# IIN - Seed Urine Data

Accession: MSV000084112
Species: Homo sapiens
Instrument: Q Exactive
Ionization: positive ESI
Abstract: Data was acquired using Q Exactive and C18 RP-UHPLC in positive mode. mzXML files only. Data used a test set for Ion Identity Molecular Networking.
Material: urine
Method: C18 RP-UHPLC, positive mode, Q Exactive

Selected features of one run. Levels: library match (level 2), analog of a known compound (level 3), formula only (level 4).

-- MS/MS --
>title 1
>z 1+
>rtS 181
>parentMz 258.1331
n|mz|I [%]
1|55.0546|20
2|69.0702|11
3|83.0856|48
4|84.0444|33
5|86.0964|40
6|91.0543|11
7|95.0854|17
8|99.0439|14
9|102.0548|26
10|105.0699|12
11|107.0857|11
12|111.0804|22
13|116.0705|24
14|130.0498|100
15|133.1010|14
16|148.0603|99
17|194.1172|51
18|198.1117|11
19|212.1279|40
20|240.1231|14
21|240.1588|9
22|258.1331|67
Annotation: Likely formula C12H19NO5 ([M+H]+, ion C12H20NO5+). Class: Carboxylic acids and derivatives.
Peak assignments: 55.0546 C4H7+; 69.0702 C5H9+; 83.0856 C6H11+; 84.0444 C4H6NO+; 86.0964 C5H12N+; 91.0543 C7H7+; 95.0854 C7H11+; 99.0439 C5H7O2+; 102.0548 C4H8NO2+; 105.0699 C8H9+; 107.0857 C8H11+; 111.0804 C7H11O+; 116.0705 C5H10NO2+; 130.0498 C5H8NO3+; 133.1010 C10H13+; 148.0603 C5H10NO4+; 194.1172 C11H16NO2+ (loss of CH2O2 + H2O); 198.1117 C10H16NO3+ (loss of C2H4O2); 212.1279 C11H18NO3+ (loss of CH2O2); 240.1231 C12H18NO4+ (loss of H2O); 258.1331 precursor
Ranked candidates for C12H19NO5 [M+H]+: 2-[[(E)-hept-2-enoyl]amino]pentanedioic acid, CCCCC=CC(=O)NC(CCC(=O)O)C(=O)O (0.18); CCC(C)C(NC(=O)CC=CCC(=O)O)C(=O)O (in silico) (0.03); something else (0.79)

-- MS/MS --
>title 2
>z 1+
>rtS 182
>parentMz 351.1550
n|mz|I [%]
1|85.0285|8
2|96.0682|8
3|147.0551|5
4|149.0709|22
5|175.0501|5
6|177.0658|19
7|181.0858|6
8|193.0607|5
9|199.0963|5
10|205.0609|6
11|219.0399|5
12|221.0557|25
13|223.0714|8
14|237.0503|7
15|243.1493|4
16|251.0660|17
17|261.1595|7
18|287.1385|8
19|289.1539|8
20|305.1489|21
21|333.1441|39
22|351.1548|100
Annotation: Composition C17H23N2O6+; not identified further.
Peak assignments: 85.0285 C4H5O2+; 147.0551 C8H7N2O+; 149.0709 C8H9N2O+; 175.0501 C9H7N2O2+; 177.0658 C9H9N2O2+; 181.0858 C10H13O3+; 193.0607 C9H9N2O3+; 199.0963 C10H15O4+; 205.0609 C10H9N2O3+; 219.0399 C10H7N2O4+; 221.0557 C10H9N2O4+; 223.0714 C10H11N2O4+; 237.0503 C10H9N2O5+; 243.1493 C15H19N2O+; 251.0660 C11H11N2O5+; 261.1595 C15H21N2O2+ (loss of C2H2O4); 287.1385 C16H19N2O3+ (loss of CH2O2 + H2O); 289.1539 C16H21N2O3+ (loss of CH2O3); 305.1489 C16H21N2O4+ (loss of CH2O2); 333.1441 C17H21N2O5+ (loss of H2O); 351.1548 precursor

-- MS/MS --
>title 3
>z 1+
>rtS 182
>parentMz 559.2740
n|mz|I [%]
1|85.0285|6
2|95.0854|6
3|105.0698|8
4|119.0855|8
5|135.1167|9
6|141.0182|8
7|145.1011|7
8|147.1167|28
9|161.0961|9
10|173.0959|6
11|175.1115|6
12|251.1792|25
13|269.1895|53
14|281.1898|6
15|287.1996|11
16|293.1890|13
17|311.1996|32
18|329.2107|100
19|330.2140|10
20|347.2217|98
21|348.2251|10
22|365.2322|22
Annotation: Likely formula C27H42O12 ([M+H]+, ion C27H43O12+). Class: Steroids and steroid derivatives.
Peak assignments: 85.0285 C4H5O2+; 95.0854 C7H11+; 105.0698 C8H9+; 119.0855 C9H11+; 135.1167 C10H15+; 141.0182 C6H5O4+; 145.1011 C11H13+; 147.1167 C11H15+; 161.0961 C11H13O+; 173.0959 C12H13O+; 175.1115 C12H15O+; 251.1792 C19H23+; 269.1895 C19H25O+; 281.1898 C20H25O+; 287.1996 C19H27O2+; 293.1890 C21H25O+; 329.2107 C21H29O3+; 347.2217 C21H31O4+; 365.2322 C21H33O5+

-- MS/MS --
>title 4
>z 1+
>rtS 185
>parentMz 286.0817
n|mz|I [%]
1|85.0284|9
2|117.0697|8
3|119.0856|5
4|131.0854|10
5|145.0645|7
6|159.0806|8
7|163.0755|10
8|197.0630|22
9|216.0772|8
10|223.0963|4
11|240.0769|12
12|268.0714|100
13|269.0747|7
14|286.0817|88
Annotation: Likely formula C14H11N3O4 ([M+H]+, ion C14H12N3O4+).
Peak assignments: 85.0284 C4H5O2+; 117.0697 C9H9+; 145.0645 C10H9O+; 159.0806 C11H11O+; 216.0772 C11H10N3O2+ (loss of C3H2O2); 240.0769 C13H10N3O2+ (loss of CH2O2); 268.0714 C14H10N3O3+ (loss of H2O); 286.0817 precursor

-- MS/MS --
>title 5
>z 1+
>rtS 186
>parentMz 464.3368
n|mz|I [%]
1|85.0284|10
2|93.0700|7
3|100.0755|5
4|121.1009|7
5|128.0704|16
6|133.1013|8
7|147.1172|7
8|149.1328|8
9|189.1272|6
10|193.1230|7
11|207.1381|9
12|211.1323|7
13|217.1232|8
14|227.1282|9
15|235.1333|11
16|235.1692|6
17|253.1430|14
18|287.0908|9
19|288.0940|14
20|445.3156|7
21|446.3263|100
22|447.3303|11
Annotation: Likely formula C27H45NO5 ([M+H]+, ion C27H46NO5+).
Peak assignments: 85.0284 C4H5O2+; 93.0700 C7H9+; 100.0755 C5H10NO+; 121.1009 C9H13+; 128.0704 C6H10NO2+; 133.1013 C10H13+; 147.1172 C11H15+; 149.1328 C11H17+; 189.1272 C13H17O+; 193.1230 C12H17O2+; 207.1381 C13H19O2+; 211.1323 C12H19O3+; 217.1232 C14H17O2+; 227.1282 C12H19O4+; 235.1333 C14H19O3+; 235.1692 C15H23O2+; 253.1430 C14H21O4+; 446.3263 C27H44NO4+ (loss of H2O)

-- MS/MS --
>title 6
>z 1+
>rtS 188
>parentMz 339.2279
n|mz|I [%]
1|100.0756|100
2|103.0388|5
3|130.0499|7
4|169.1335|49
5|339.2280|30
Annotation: Tentative composition C18H31N2O4+.
Peak assignments: 100.0756 C5H10NO+; 103.0388 C4H7O3+; 130.0499 C5H8NO3+; 169.1335 C9H17N2O+; 339.2280 precursor

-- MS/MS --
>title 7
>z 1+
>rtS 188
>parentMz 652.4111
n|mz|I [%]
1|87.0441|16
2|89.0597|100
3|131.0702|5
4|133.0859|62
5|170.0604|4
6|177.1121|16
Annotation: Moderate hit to HO-PEG14-OH, OCCOCCOCCOCCOCCOCCOCCOCCOCCOCCOCCOCCOCCOCCO; C28H58O15 as [M+NH4]+. The formula is firmer than the structure.
Peak assignments: 87.0441 C4H7O2+; 89.0597 C4H9O2+; 131.0702 C6H11O3+; 133.0859 C6H13O3+; 177.1121 C8H17O4+

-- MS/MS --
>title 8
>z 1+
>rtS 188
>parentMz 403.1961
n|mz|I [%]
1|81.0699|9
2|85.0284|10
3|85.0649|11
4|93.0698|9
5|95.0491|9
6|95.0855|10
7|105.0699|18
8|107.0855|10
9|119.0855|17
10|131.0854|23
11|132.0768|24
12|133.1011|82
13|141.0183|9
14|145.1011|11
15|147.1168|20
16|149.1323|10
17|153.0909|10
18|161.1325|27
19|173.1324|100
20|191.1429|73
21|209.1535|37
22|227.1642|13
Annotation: Level 3: related to the [M+H-H2O]+ ion of a known compound, CC(=O)CCC1=C(C)C(OC2OC(CO)C(O)C(O)C2O)C(O)CC1(C)C, with +O2 (+31.9898 Da). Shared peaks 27, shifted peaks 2. Ion formula C19H31O9+. The link is tentative.
Peak assignments: 81.0699 C6H9+; 85.0284 C4H5O2+; 93.0698 C7H9+; 95.0491 C6H7O+; 95.0855 C7H11+; 105.0699 C8H9+; 107.0855 C8H11+; 119.0855 C9H11+; 131.0854 C10H11+; 133.1011 C10H13+; 141.0183 C6H5O4+; 145.1011 C11H13+; 147.1168 C11H15+; 149.1323 C11H17+; 153.0909 C9H13O2+; 173.1324 C13H17+; 191.1429 C13H19O+; 209.1535 C13H21O2+

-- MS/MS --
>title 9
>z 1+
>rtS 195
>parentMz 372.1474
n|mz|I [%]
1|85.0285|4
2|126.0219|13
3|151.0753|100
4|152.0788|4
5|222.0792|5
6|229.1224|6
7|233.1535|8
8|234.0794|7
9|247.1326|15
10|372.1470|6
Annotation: Likely formula C17H25NO6S ([M+H]+, ion C17H26NO6S+). Class: Benzopyrans.
Peak assignments: 85.0285 C4H5O2+; 126.0219 C2H8NO3S+; 151.0753 C9H11O2+; 222.0792 C8H16NO4S+; 229.1224 C15H17O2+; 233.1535 C15H21O2+; 234.0794 C9H16NO4S+; 247.1326 C15H19O3+; 372.1470 precursor
Ranked candidates for C17H25NO6S [M+H]+: Cc1c(O)cc2c(c1C)OC(C)(CCC(=O)NCCS(=O)(=O)O)CC2 (in silico) (0.21); something else (0.79)

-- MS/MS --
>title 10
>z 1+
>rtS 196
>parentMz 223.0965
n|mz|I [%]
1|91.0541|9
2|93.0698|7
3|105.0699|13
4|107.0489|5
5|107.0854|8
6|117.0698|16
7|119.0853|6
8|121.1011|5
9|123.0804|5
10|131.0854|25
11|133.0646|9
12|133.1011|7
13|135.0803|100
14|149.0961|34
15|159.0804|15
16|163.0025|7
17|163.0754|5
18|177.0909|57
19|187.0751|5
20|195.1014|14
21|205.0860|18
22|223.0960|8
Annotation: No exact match. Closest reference: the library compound, CC(C(=O)O)=C1CCC2(C)CCC(=O)C(C)C2C1=O ([M+H]+ 265.1434), shifted by -42.0470 (-C3H6). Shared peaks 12, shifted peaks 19. Formula C12H14O4, [M+H]+. The scaffold is a hypothesis.
Peak assignments: 91.0541 C7H7+; 93.0698 C7H9+; 105.0699 C8H9+; 107.0489 C7H7O+; 107.0854 C8H11+; 117.0698 C9H9+; 119.0853 C9H11+; 121.1011 C9H13+; 123.0804 C8H11O+; 131.0854 C10H11+ (loss of C2H4O4); 133.0646 C9H9O+ (loss of C3H6O3); 133.1011 C10H13+ (loss of C2H2O4); 135.0803 C9H11O+ (loss of C3H4O3); 149.0961 C10H13O+ (loss of C2H2O3); 159.0804 C11H11O+ (loss of CH2O2 + H2O); 163.0754 C10H11O2+ (loss of C2H4O2); 177.0909 C11H13O2+ (loss of CH2O2); 187.0751 C12H11O2+ (loss of 2 H2O); 195.1014 C11H15O3+ (loss of CO); 205.0860 C12H13O3+ (loss of H2O); 223.0960 precursor

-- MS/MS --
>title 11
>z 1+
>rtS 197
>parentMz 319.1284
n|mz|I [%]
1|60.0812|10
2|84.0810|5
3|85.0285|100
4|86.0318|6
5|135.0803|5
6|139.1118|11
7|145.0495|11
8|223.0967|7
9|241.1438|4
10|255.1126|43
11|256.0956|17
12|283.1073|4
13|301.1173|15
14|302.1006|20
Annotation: Tentative composition C16H19N2O5+.
Peak assignments: 60.0812 C3H10N+; 84.0810 C5H10N+; 85.0285 C4H5O2+; 135.0803 C9H11O+; 139.1118 C9H15O+; 145.0495 C6H9O4+; 223.0967 C12H15O4+ (loss of C4H4N2O); 255.1126 C15H15N2O2+ (loss of CH2O2 + H2O); 283.1073 C16H15N2O3+ (loss of 2 H2O); 301.1173 C16H17N2O4+ (loss of H2O)

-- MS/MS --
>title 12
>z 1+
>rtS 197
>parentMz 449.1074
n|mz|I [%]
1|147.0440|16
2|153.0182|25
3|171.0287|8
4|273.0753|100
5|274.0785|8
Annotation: Composition C21H21O11+; not identified further. Class: Flavonoids.
Peak assignments: 147.0440 C9H7O2+; 153.0182 C7H5O4+; 171.0287 C7H7O5+; 273.0753 C15H13O5+

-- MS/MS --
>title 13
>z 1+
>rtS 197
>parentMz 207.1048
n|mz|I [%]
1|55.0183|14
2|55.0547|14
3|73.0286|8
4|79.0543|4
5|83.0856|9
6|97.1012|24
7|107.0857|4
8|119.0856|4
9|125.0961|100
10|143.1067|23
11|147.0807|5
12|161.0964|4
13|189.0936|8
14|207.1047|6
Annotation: Composition C9H19O3S+; not identified further.
Peak assignments: 55.0183 C3H3O+; 55.0547 C4H7+; 73.0286 C3H5O2+; 79.0543 C6H7+; 83.0856 C6H11+; 97.1012 C7H13+; 107.0857 C8H11+; 119.0856 C9H11+ (loss of H8O3S); 125.0961 C8H13O+ (loss of CH6O2S); 143.1067 C8H15O2+ (loss of CH4OS); 189.0936 C9H17O2S+ (loss of H2O); 207.1047 precursor

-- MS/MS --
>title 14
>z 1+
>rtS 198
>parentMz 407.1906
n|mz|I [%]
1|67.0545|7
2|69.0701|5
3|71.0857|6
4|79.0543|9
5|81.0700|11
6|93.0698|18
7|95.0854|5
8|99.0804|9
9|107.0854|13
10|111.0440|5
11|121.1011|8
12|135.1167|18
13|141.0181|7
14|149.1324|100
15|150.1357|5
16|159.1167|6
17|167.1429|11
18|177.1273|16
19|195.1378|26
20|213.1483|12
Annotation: Composition C18H31O10+; not identified further.
Peak assignments: 67.0545 C5H7+; 69.0701 C5H9+; 71.0857 C5H11+; 79.0543 C6H7+; 81.0700 C6H9+; 93.0698 C7H9+; 95.0854 C7H11+; 99.0804 C6H11O+; 107.0854 C8H11+; 111.0440 C6H7O2+; 121.1011 C9H13+; 135.1167 C10H15+; 141.0181 C6H5O4+; 149.1324 C11H17+; 159.1167 C12H15+; 167.1429 C11H19O+; 177.1273 C12H17O+; 195.1378 C12H19O2+; 213.1483 C12H21O3+

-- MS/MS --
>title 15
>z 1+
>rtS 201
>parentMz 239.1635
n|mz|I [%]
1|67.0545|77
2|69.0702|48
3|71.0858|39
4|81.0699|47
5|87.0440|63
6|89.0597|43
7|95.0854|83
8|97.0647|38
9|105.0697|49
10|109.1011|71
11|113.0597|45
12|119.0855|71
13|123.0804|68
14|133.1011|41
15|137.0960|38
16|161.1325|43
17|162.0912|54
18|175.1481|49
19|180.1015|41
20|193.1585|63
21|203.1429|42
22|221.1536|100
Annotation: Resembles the [M+H]+ spectrum of 1-methyl-4-(6-methylhept-5-en-2-yl)-2,3-dioxabicyclo[2.2.2]oct-5-ene (CC(C)=CCCC(C)C12C=CC(C)(CC1)OO2, m/z 237.1849); the precursor differs by +O -CH2. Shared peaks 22, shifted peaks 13. That gives C14H22O3 ([M+H]+). The scaffold is a hypothesis.
Peak assignments: 67.0545 C5H7+; 69.0702 C5H9+; 81.0699 C6H9+; 87.0440 C4H7O2+; 95.0854 C7H11+; 97.0647 C6H9O+; 105.0697 C8H9+; 109.1011 C8H13+; 113.0597 C6H9O2+; 119.0855 C9H11+; 123.0804 C8H11O+; 133.1011 C10H13+; 137.0960 C9H13O+; 161.1325 C12H17+ (loss of C2H6O3); 175.1481 C13H19+ (loss of CH2O2 + H2O); 193.1585 C13H21O+ (loss of CH2O2); 203.1429 C14H19O+ (loss of 2 H2O); 221.1536 C14H21O2+ (loss of H2O)

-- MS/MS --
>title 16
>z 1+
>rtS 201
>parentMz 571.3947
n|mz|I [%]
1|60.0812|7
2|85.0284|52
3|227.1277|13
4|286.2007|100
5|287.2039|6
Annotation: Composition C30H55N2O8+; not identified further. Class: Fatty Acyls.
Peak assignments: 60.0812 C3H10N+; 85.0284 C4H5O2+; 227.1277 C12H19O4+; 286.2007 C15H28NO4+

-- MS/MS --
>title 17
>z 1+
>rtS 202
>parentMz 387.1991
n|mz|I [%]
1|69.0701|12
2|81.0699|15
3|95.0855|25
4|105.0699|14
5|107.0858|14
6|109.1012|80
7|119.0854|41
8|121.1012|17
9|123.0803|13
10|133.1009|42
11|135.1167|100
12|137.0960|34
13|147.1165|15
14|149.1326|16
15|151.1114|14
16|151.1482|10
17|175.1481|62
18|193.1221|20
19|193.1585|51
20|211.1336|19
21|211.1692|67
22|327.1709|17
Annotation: Likely formula C19H30O8 ([M+H]+, ion C19H31O8+).
Peak assignments: 69.0701 C5H9+; 81.0699 C6H9+; 95.0855 C7H11+; 105.0699 C8H9+; 107.0858 C8H11+; 109.1012 C8H13+; 119.0854 C9H11+; 121.1012 C9H13+; 123.0803 C8H11O+; 133.1009 C10H13+; 135.1167 C10H15+; 137.0960 C9H13O+; 147.1165 C11H15+; 149.1326 C11H17+; 151.1114 C10H15O+; 151.1482 C11H19+; 175.1481 C13H19+; 193.1221 C12H17O2+; 193.1585 C13H21O+; 211.1336 C12H19O3+; 211.1692 C13H23O2+

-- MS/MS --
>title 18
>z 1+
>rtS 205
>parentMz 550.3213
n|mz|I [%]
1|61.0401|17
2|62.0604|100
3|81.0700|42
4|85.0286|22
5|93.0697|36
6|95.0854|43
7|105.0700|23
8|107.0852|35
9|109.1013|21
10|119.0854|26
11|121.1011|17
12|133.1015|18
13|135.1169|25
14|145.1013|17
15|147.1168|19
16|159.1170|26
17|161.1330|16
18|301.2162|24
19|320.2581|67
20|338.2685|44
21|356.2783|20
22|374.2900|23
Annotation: Composition C26H48NO11+; not identified further.
Peak assignments: 62.0604 C2H8NO+; 81.0700 C6H9+; 85.0286 C4H5O2+; 93.0697 C7H9+; 95.0854 C7H11+; 105.0700 C8H9+; 107.0852 C8H11+; 109.1013 C8H13+; 119.0854 C9H11+; 121.1011 C9H13+; 133.1015 C10H13+; 135.1169 C10H15+; 145.1013 C11H13+; 147.1168 C11H15+; 159.1170 C12H15+; 161.1330 C12H17+; 301.2162 C20H29O2+; 320.2581 C20H34NO2+; 338.2685 C20H36NO3+; 356.2783 C20H38NO4+; 374.2900 C20H40NO5+

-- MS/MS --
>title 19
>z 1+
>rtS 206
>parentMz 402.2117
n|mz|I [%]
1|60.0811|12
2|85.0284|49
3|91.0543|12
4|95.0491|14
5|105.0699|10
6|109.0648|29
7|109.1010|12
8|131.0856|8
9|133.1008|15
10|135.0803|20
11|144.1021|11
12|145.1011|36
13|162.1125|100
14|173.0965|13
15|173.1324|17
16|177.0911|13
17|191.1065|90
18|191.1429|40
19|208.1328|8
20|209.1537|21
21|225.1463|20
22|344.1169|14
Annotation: Composition C19H32NO8+; not identified further.
Peak assignments: 85.0284 C4H5O2+; 91.0543 C7H7+; 95.0491 C6H7O+; 105.0699 C8H9+; 109.0648 C7H9O+; 109.1010 C8H13+; 131.0856 C10H11+; 133.1008 C10H13+; 135.0803 C9H11O+; 145.1011 C11H13+; 162.1125 C7H16NO3+; 173.0965 C12H13O+; 173.1324 C13H17+; 177.0911 C11H13O2+; 191.1065 C12H15O2+; 191.1429 C13H19O+; 208.1328 C12H18NO2+; 209.1537 C13H21O2+

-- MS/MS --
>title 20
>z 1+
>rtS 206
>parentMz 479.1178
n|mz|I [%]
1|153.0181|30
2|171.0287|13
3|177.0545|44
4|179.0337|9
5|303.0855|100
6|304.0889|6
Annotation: Composition C22H23O12+; not identified further. Class: Flavonoids.
Peak assignments: 153.0181 C7H5O4+; 171.0287 C7H7O5+; 177.0545 C10H9O3+; 179.0337 C9H7O4+; 303.0855 C16H15O6+

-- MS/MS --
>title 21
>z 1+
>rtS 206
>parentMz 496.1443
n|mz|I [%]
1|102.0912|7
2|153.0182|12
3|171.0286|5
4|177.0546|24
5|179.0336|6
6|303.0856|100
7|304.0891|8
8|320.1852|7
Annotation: Composition C22H26NO12+; not identified further. Class: Flavonoids.
Peak assignments: 153.0182 C7H5O4+; 171.0286 C7H7O5+; 177.0546 C10H9O3+; 179.0336 C9H7O4+; 303.0856 C16H15O6+

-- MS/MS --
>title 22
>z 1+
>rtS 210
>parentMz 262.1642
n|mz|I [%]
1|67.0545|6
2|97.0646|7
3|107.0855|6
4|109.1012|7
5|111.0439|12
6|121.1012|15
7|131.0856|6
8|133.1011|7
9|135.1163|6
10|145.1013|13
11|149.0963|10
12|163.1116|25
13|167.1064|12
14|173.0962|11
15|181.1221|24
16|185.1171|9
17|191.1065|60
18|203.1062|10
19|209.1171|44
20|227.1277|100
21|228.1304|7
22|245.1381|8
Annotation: Likely formula C12H20O5 ([M+NH4]+, ion C12H24NO5+).
Peak assignments: 67.0545 C5H7+; 97.0646 C6H9O+; 107.0855 C8H11+; 109.1012 C8H13+; 111.0439 C6H7O2+; 121.1012 C9H13+; 131.0856 C10H11+; 133.1011 C10H13+; 135.1163 C10H15+; 145.1013 C11H13+; 149.0963 C10H13O+; 163.1116 C11H15O+ (loss of CH9NO4); 167.1064 C10H15O2+ (loss of C2H9NO3); 173.0962 C12H13O+ (loss of H11NO4); 181.1221 C11H17O2+ (loss of CH7NO3); 185.1171 C10H17O3+ (loss of C2H7NO2); 191.1065 C12H15O2+ (loss of H9NO3); 209.1171 C12H17O3+ (loss of 2 H2O + NH3); 227.1277 C12H19O4+ (loss of H2O + NH3); 245.1381 C12H21O5+ (loss of NH3)

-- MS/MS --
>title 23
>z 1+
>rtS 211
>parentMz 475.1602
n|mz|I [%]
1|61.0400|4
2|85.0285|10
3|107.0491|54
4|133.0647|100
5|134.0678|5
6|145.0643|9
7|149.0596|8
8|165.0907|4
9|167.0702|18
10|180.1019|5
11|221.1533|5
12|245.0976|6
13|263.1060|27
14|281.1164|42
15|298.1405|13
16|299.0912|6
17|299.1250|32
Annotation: Likely formula C24H26O10 ([M+H]+, ion C24H27O10+).
Peak assignments: 85.0285 C4H5O2+; 107.0491 C7H7O+; 133.0647 C9H9O+; 145.0643 C10H9O+; 149.0596 C9H9O2+; 165.0907 C10H13O2+; 167.0702 C9H11O3+; 221.1533 C14H21O2+; 263.1060 C18H15O2+; 281.1164 C18H17O3+; 298.1405 C15H22O6+•; 299.0912 C17H15O5+
Ranked candidates for C24H26O10 [M+H]+: Enterolactone 3''-glucuronide, O=C1OCC(Cc2cccc(OC3OC(C(=O)O)C(O)C(O)C3O)c2)C1Cc1cccc(O)c1 (0.13); Enterolactone 3'-glucuronide, O=C1OCC(Cc2cccc(O)c2)C1Cc1cccc(OC2OC(C(=O)O)C(O)C(O)C2O)c1 (0.10); something else (0.77)

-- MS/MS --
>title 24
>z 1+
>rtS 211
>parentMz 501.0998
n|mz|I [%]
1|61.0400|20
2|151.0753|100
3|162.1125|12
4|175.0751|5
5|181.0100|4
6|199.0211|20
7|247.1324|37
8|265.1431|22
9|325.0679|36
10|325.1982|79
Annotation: Likely formula C22H22O12 ([M+Na]+, ion C22H22NaO12+).
Peak assignments: 151.0753 C9H11O2+; 175.0751 C11H11O2+; 181.0100 C6H6NaO5+; 199.0211 C6H8NaO6+; 247.1324 C15H19O3+; 325.0679 C16H14NaO6+
Ranked candidates for C22H22O12 [M+Na]+: Hesperetin 3'-O-glucuronide, COc1ccc(C2CC(=O)c3c(O)cc(O)cc3O2)cc1OC1OC(C(=O)O)C(O)C(O)C1O (0.10); Hesperetin 7-O-glucuronide, COc1ccc(C2CC(=O)c3c(O)cc(OC4OC(C(=O)O)C(O)C(O)C4O)cc3O2)cc1O (0.05); something else (0.85)

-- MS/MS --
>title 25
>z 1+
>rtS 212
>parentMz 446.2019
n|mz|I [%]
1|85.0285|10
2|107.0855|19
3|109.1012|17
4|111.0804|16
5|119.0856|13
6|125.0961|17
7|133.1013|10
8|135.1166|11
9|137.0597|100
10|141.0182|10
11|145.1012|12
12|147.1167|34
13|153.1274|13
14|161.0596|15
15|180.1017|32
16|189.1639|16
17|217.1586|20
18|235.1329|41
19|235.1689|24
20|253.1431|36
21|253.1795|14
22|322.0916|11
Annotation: Tentative composition C20H32NO10+.
Peak assignments: 85.0285 C4H5O2+; 107.0855 C8H11+; 109.1012 C8H13+; 111.0804 C7H11O+; 119.0856 C9H11+; 125.0961 C8H13O+; 133.1013 C10H13+; 135.1166 C10H15+; 137.0597 C8H9O2+; 141.0182 C6H5O4+; 145.1012 C11H13+; 147.1167 C11H15+; 153.1274 C10H17O+; 161.0596 C10H9O2+; 180.1017 C10H14NO2+; 189.1639 C14H21+; 217.1586 C15H21O+; 235.1329 C14H19O3+; 235.1689 C15H23O2+; 253.1431 C14H21O4+; 253.1795 C15H25O3+
